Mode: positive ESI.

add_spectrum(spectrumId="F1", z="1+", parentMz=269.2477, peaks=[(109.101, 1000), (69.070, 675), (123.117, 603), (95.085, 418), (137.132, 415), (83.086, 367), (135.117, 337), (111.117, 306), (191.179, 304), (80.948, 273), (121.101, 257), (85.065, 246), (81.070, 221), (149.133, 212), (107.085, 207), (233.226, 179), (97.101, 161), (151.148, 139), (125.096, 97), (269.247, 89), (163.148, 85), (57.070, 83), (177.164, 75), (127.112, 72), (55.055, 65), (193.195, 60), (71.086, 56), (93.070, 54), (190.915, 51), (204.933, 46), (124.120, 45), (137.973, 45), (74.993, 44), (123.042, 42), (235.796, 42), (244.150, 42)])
Likely formula C17H32O2 ([M+H]+, ion C17H33O2+). (p = 0.85). Elutes at 6.6 min.
Fragment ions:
m/z 55.055 C4H7+
m/z 57.070 C4H9+
m/z 69.070 C5H9+
m/z 71.086 C5H11+
m/z 81.070 C6H9+
m/z 83.086 C6H11+
m/z 85.065 C5H9O+
m/z 93.070 C7H9+
m/z 95.085 C7H11+
m/z 97.101 C7H13+
m/z 107.085 C8H11+
m/z 109.101 C8H13+
m/z 111.117 C8H15+
m/z 121.101 C9H13+
m/z 123.117 C9H15+
m/z 125.096 C8H13O+
m/z 127.112 C8H15O+
m/z 135.117 C10H15+
m/z 137.132 C10H17+
m/z 151.148 C11H19+
m/z 191.179 C14H23+ (C3H10O2 lost)
m/z 193.195 C14H25+ (C3H8O2 lost)
m/z 233.226 C17H29+ (2 H2O lost)
m/z 269.247 precursor
Structure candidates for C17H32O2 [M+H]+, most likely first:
CC(O)CC1C(C)(O)CCC2C(C)(C)CCCC21C 0.16
none of these 0.84

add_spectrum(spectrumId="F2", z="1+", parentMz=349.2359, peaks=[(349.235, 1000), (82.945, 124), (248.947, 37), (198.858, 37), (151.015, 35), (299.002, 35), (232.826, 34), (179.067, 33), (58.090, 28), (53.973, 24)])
No confident match or formula. Elutes at 6.9 min.

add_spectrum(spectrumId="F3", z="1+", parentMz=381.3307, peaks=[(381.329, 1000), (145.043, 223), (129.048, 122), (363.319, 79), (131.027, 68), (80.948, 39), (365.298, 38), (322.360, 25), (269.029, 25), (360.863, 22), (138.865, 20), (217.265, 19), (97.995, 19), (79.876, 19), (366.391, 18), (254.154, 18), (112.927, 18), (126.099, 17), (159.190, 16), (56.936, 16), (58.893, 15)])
Not annotated. Elutes at 7.7 min.

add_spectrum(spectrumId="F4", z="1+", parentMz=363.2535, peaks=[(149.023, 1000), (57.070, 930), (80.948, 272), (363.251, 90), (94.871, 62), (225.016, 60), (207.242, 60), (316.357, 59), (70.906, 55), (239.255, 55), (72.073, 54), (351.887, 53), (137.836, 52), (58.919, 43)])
Ion formula C22H35O4+; adduct and structure open. Class: Benzene and substituted derivatives. (p = 0.96). Elutes at 8.5 min.
Fragment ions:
m/z 57.070 C4H9+
m/z 149.023 C8H5O3+
m/z 363.251 precursor
Structure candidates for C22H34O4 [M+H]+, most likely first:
Diisoheptyl phthalate, CC(C)CCCCOC(=O)c1ccccc1C(=O)OCCCCC(C)C 0.19
Diheptyl phthalate, CCCCCCCOC(=O)c1ccccc1C(=O)OCCCCCCC 0.12
none of these 0.69

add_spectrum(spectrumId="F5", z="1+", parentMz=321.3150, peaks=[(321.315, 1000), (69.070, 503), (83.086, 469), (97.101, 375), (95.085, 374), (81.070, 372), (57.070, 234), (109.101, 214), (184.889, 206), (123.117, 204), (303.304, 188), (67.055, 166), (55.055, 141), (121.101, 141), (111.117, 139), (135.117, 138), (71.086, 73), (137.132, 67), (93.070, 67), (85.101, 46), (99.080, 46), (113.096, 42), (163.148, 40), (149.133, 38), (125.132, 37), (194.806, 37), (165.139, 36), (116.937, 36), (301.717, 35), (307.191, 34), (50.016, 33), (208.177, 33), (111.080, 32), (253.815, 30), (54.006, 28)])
Ion formula C22H41O+; adduct and structure open. Class: Fatty Acyls. (p = 1.00). Elutes at 9.0 min.
Fragment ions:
m/z 55.055 C4H7+
m/z 57.070 C4H9+
m/z 67.055 C5H7+
m/z 69.070 C5H9+
m/z 71.086 C5H11+
m/z 81.070 C6H9+
m/z 83.086 C6H11+
m/z 85.101 C6H13+
m/z 93.070 C7H9+
m/z 95.085 C7H11+
m/z 97.101 C7H13+
m/z 99.080 C6H11O+
m/z 109.101 C8H13+
m/z 111.080 C7H11O+
m/z 111.117 C8H15+
m/z 113.096 C7H13O+
m/z 121.101 C9H13+
m/z 123.117 C9H15+
m/z 125.132 C9H17+
m/z 135.117 C10H15+
m/z 137.132 C10H17+
m/z 149.133 C11H17+
m/z 163.148 C12H19+
m/z 303.304 C22H39+ (H2O lost)
m/z 321.315 precursor

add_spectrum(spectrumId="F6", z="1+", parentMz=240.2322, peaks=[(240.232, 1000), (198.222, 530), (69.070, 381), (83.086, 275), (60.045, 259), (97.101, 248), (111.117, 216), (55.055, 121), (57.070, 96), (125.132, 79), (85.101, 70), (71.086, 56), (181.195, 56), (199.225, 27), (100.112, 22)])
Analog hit: N-(10-hydroxy-10-methylundecyl)acetamide | CC(=O)NCCCCCCCCCC(C)(C)O | [M+H-H2O]+ | delta +14.0157 | +CH2. Ion formula C15H30NO+. Most simply one more CH2 (methylated form or homolog), position undetermined. Treat the relationship as a lead only. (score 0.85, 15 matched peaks). Elutes at 11.8 min.
Fragment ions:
m/z 55.055 C4H7+
m/z 57.070 C4H9+
m/z 60.045 C2H6NO+
m/z 69.070 C5H9+
m/z 71.086 C5H11+
m/z 83.086 C6H11+
m/z 85.101 C6H13+
m/z 97.101 C7H13+
m/z 100.112 C6H14N+
m/z 111.117 C8H15+
m/z 125.132 C9H17+
m/z 198.222 C13H28N+ (C2H2O lost)
m/z 240.232 precursor

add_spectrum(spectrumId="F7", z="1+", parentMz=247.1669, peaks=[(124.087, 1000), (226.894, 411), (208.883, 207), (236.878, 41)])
Ion formula C12H19N6+; adduct and structure open. This ion alone may not settle the call. (p = 0.91). Elutes at 12.0 min.
Fragment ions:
m/z 124.087 C6H10N3+

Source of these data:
Mass spectrometer: Q Exactive
Sample: run type: standard; material: cholic acid conjugated with Ser; method: C18 reverse phase, positive ESI, Q Exactive
Title: ONR Primary Bile acids
